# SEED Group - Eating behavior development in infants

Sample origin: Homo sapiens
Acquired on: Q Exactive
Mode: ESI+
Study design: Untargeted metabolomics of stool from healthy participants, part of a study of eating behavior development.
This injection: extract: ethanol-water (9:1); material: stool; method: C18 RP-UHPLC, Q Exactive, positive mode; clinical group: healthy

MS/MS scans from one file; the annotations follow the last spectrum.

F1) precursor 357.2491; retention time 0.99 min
129.102[100] (C6H13N2O+) | 116.071[43] (C5H10NO2+) | 70.065[30] (C4H8N+) | 150.091[28] (C9H12NO+) | 309.180[26] |
86.096[25] (C5H12N+) | 84.081[20] (C5H10N+) | 242.186[14] (C12H24N3O2+) | 229.155[14] (C11H21N2O3+) | 215.139[11] (C10H19N2O3+)
F2) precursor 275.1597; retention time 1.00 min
130.086[100] (C6H12NO2+) | 116.107[94] (C6H14NO+) | 188.071[22] | 72.081[15] (C4H10N+) | 176.092[12] (C7H14NO4+) |
205.097[11] (C11H13N2O2+) | 86.096[10] (C5H12N+) | 56.050[10] (C3H6N+) | 84.081[8] (C5H10N+) | 158.081[8] (C7H12NO3+)
F3) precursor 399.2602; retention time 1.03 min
187.108[100] (C8H15N2O3+) | 70.065[61] (C4H8N+) | 86.096[23] (C5H12N+) | 72.081[12] (C4H10N+) | 185.165[12] (C10H21N2O+) |
171.113[6] (C8H15N2O2+) | 116.071[4] (C5H10NO2+) | 84.081[4] (C5H10N+) | 129.102[4] | 213.124[4]
F4) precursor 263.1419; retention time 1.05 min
104.053[100] (C4H10NS+) | 56.050[39] (C3H6N+) | 61.011[11] (C2H5S+) | 116.071[8] (C5H10NO2+) | 215.139[8] (C10H19N2O3+) |
86.097[7] (C5H12N+) | 263.142[7] (precursor) | 120.081[7] (C8H10N+) | 132.102[6] (C6H14NO2+) | 74.060[5] (C3H8NO+)
F5) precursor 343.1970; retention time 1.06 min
86.097[100] (C5H12N+) | 116.071[89] (C5H10NO2+) | 200.139[74] (C9H18N3O2+) | 70.065[54] (C4H8N+) | 150.091[36] (C9H12NO+) |
201.123[25] (C9H17N2O3+) | 183.113[19] (C9H15N2O2+) | 155.118[19] (C8H15N2O+) | 72.081[16] (C4H10N+) | 228.134[15] (C10H18N3O3+)
F6) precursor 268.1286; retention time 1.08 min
110.071[100] (C5H8N3+) | 156.077[61] (C6H10N3O2+) | 268.129[41] (precursor) | 70.065[33] (C4H8N+) | 222.124[22] (C11H16N3O2+) |
116.071[20] (C5H10NO2+) | 120.081[15] (C8H10N+) | 57.070[11] (C4H9+) | 84.081[11] (C5H10N+) | 207.113[11] (C11H15N2O2+)
F7) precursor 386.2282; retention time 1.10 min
144.102[100] (C7H14NO2+) | 70.065[52] (C4H8N+) | 116.071[34] (C5H10NO2+) | 243.170[34] (C12H23N2O3+) | 86.097[26] (C5H12N+) |
386.228[25] (precursor) | 130.086[23] (C6H12NO2+) | 72.081[15] (C4H10N+) | 229.155[15] (C11H21N2O3+) | 110.071[13] (C5H8N3+)
F8) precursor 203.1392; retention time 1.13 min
129.102[100] (C6H13N2O+) | 72.081[71] (C4H10N+) | 86.097[44] (C5H12N+) | 146.118[29] (C7H16NO2+) | 84.081[15] (C5H10N+) |
184.133[14] | 120.081[10] | 143.118[7] (C7H15N2O+) | 126.055[7] | 132.102[6] (C6H14NO2+)
F9) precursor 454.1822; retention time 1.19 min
370.140[100] (C19H20N3O5+) | 188.071[57] (C11H10NO2+) | 129.102[39] (C6H13N2O+) | 213.123[30] (C10H17N2O3+) | 205.097[24] (C11H13N2O2+) |
400.150[23] (C20H22N3O6+) | 130.065[23] (C9H8N+) | 86.096[22] (C5H12N+) | 70.065[18] (C4H8N+) | 292.129[16] (C14H18N3O4+)
F10) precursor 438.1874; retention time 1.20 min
354.145[100] (C19H20N3O4+) | 188.071[41] (C11H10NO2+) | 122.060[40] (C7H8NO+) | 402.165[26] (C20H24N3O6+) | 205.097[21] (C11H13N2O2+) |
384.155[18] (C20H22N3O5+) | 136.076[17] (C8H10NO+) | 210.092[17] (C14H12NO+) | 283.107[16] | 86.097[15] (C5H12N+)
F11) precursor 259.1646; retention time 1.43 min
84.081[100] (C5H10N+) | 129.102[66] (C6H13N2O+) | 70.065[54] (C4H8N+) | 259.165[44] (precursor) | 116.071[31] (C5H10NO2+) |
130.086[25] (C6H12NO2+) | 57.070[22] (C4H9+) | 86.096[20] (C5H12N+) | 147.113[15] (C6H15N2O2+) | 207.113[14] (C11H15N2O2+)
F12) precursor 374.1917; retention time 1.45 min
86.096[100] (C5H12N+) | 144.102[67] (C7H14NO2+) | 128.107[43] (C7H14NO+) | 116.071[36] (C5H10NO2+) | 72.081[25] (C4H10N+) |
231.134[19] (C10H19N2O4+) | 199.180[17] (C11H23N2O+) | 70.065[17] (C4H8N+) | 230.138[15] (C11H20NO4+) | 257.186[13] (C13H25N2O3+)
F13) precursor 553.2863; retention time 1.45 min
229.134[100] (C14H17N2O+) | 84.081[93] (C5H10N+) | 207.113[59] (C11H15N2O2+) | 116.071[58] (C5H10NO2+) | 129.102[46] (C6H13N2O+) |
257.128[37] (C15H17N2O2+) | 255.134[32] (C12H19N2O4+) | 469.249[31] | 86.096[30] (C5H12N+) | 120.081[25] (C8H10N+)
F14) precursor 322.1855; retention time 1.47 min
130.086[100] (C6H12NO2+) | 286.164[64] (C14H24NO5+) | 304.175[48] (C14H26NO6+) | 164.107[41] (C10H14NO+) | 86.096[39] (C5H12N+) |
160.133[24] (C8H18NO2+) | 70.065[22] (C4H8N+) | 84.081[20] (C5H10N+) | 303.141[19] | 116.071[16] (C5H10NO2+)
F15) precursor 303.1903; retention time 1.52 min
144.102[100] (C7H14NO2+) | 86.096[46] (C5H12N+) | 143.118[38] (C7H15N2O+) | 72.081[29] (C4H10N+) | 157.134[25] (C8H17N2O+) |
171.113[13] (C8H15N2O2+) | 98.096[12] (C6H12N+) | 89.060[9] (C4H9O2+) | 76.039[8] (C2H6NO2+) | 185.128[7] (C9H17N2O2+)
F16) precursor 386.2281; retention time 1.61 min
144.102[100] (C7H14NO2+) | 130.086[48] (C6H12NO2+) | 116.071[41] (C5H10NO2+) | 243.170[39] (C12H23N2O3+) | 86.096[20] (C5H12N+) |
70.065[18] (C4H8N+) | 173.092[13] (C7H13N2O3+) | 178.086[12] (C10H12NO2+) | 72.081[11] (C4H10N+) | 271.165[8] (C13H23N2O4+)
F17) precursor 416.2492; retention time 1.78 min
86.096[100] (C5H12N+) | 72.081[80] (C4H10N+) | 186.087[47] (C7H12N3O3+) | 70.065[42] (C4H8N+) | 89.060[34] (C4H9O2+) |
116.071[22] (C5H10NO2+) | 133.086[19] (C6H13O3+) | 169.061[18] (C7H9N2O3+) | 129.102[17] (C6H13N2O+) | 215.139[16] (C10H19N2O3+)
F18) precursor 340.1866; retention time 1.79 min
322.176[100] (C16H24N3O4+) | 340.186[73] (precursor) | 175.123[60] (C11H15N2+) | 116.071[53] (C5H10NO2+) | 70.065[47] (C4H8N+) |
86.096[41] (C5H12N+) | 103.039[34] (C4H7O3+) | 85.029[32] (C4H5O2+) | 89.060[27] (C4H9O2+) | 84.081[23] (C5H10N+)
F19) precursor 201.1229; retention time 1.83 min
86.096[100] (C5H12N+) | 84.081[70] (C5H10N+) | 70.065[47] (C4H8N+) | 128.107[33] (C7H14NO+) | 72.081[28] (C4H10N+) |
184.133[27] | 129.102[24] (C6H13N2O+) | 116.071[24] (C5H10NO2+) | 176.981[21] | 173.128[17] (C8H17N2O2+)
F20) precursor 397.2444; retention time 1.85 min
213.123[100] (C10H17N2O3+) | 70.065[55] (C4H8N+) | 86.096[21] (C5H12N+) | 116.071[20] (C5H10NO2+) | 187.144[19] (C9H19N2O2+) |
157.134[9] (C8H17N2O+) | 204.123[9] (C9H18NO4+) | 110.071[6] (C5H8N3+) | 214.126[5] | 215.139[4] (C10H19N2O3+)

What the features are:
F1 (357.2491): Likely formula C17H32N4O4 ([M+H]+, ion C17H33N4O4+).
F2 (275.1597): Likely formula C12H22N2O5 ([M+H]+, ion C12H23N2O5+). (p = 0.99)
F3 (399.2602): Likely formula C19H34N4O5 ([M+H]+, ion C19H35N4O5+). Likely class: Polypeptides. (p = 0.97).
Possible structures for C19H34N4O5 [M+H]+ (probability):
  6% CC(C)CC(N)C(=O)NC(C(=O)N1CCCC1C(=O)NC(C)C(=O)O)C(C)C (in silico)
  4% CCC(C)C(N)C(=O)NC(C(=O)N1CCCC1C(=O)NC(C)C(=O)O)C(C)C (in silico)
  4% CCC(C)C(NC(=O)C(N)C(C)C)C(=O)N1CCCC1C(=O)NC(C)C(=O)O (in silico)
  86% none of these
F4 (263.1419): The ion is C11H23N2O3S+.
F5 (343.1970): Likely formula C15H26N4O5 ([M+H]+, ion C15H27N4O5+).
Possible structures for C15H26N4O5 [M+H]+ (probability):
  11% Asn-Ile-Pro, CCC(C)C(NC(=O)C(N)CC(N)=O)C(=O)N1CCCC1C(=O)O
  6% Asn-Leu-Pro, CC(C)CC(NC(=O)C(N)CC(N)=O)C(=O)N1CCCC1C(=O)O
  83% none of these
F6 (268.1286): Likely formula C12H17N3O4 ([M+H]+, ion C12H18N3O4+).
F7 (386.2282): Likely formula C18H31N3O6 ([M+H]+, ion C18H32N3O6+). Likely class: Carboxylic acids and derivatives. (p = 0.96)
F8 (203.1392): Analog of Gly-Val (CC(C)C(NC(=O)CN)C(=O)O); mass difference +28.0313, +C2H4. (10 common, 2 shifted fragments) So [M+H]+ of C9H18N2O3. The link is tentative.
F9 (454.1822): Likely formula C20H27N3O9 ([M+H]+, ion C20H28N3O9+). Likely class: Carboxylic acids and derivatives. (p = 0.98).
Possible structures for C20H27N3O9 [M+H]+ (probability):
  11% O=C(O)C(Cc1c[nH]c2ccccc12)NC(=O)C(CO)NCC(=O)C(O)C(O)C(O)CO (in silico)
  3% O=C(O)C(Cc1c[nH]c2ccccc12)NC(=O)C(CO)NCC1(O)OC(CO)C(O)C1O (in silico)
  86% none of these
F10 (438.1874): Likely formula C20H27N3O8 ([M+H]+, ion C20H28N3O8+). (p = 0.94)
F11 (259.1646): Likely formula C12H22N2O4 ([M+H]+, ion C12H23N2O4+). (p = 0.96)
F12 (374.1917): Likely formula C16H27N3O7 ([M+H]+, ion C16H28N3O7+).
F13 (553.2863): Likely formula C26H40N4O9 ([M+H]+, ion C26H41N4O9+). Likely class: Carboxylic acids and derivatives. (p = 0.98).
Possible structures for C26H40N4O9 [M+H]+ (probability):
  13% NCCCCC(NCC(=O)C(O)C(O)C(O)CO)C(=O)NC(Cc1ccccc1)C(=O)N1CCCC1C(=O)O (in silico)
  3% NC(CCCCNCC(=O)C(O)C(O)C(O)CO)C(=O)NC(Cc1ccccc1)C(=O)N1CCCC1C(=O)O (in silico)
  84% none of these
F14 (322.1855): Likely formula C14H27NO7 ([M+H]+, ion C14H28NO7+). (p = 0.95)
F15 (303.1903): Likely formula C14H26N2O5 ([M+H]+, ion C14H27N2O5+).
F16 (386.2281): Likely formula C18H31N3O6 ([M+H]+, ion C18H32N3O6+). Likely class: Carboxylic acids and derivatives.
F17 (416.2492): Likely formula C18H33N5O6 ([M+H]+, ion C18H34N5O6+).
F18 (340.1866): Best ion formula, uncertain: C16H26N3O5+.
Possible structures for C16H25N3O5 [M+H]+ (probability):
  14% CCC(C)C(NC(=O)C1CCC(=O)N1)C(=O)N1CCCC1C(=O)O
  7% CC(C)CC(NC(=O)C1CCC(=O)N1)C(=O)N1CCCC1C(=O)O
  79% none of these
F19 (201.1229): The ion is C9H17N2O3+. May be an in-source fragment.
F20 (397.2444): Likely formula C19H32N4O5 ([M+H]+, ion C19H33N4O5+). Likely class: Polypeptides. (p = 0.95).
Possible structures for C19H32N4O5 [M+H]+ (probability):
  9% CC(C)CC(NC(=O)C(C)N)C(=O)N1CCCC1C(=O)N1CCCC1C(=O)O (in silico)
  7% CCC(C)C(NC(=O)C(C)N)C(=O)N1CCCC1C(=O)N1CCCC1C(=O)O (in silico)
  3% CC(C)CC(N)C(=O)NC(C)C(=O)N1CCCC1C(=O)N1CCCC1C(=O)O (in silico)
  81% none of these
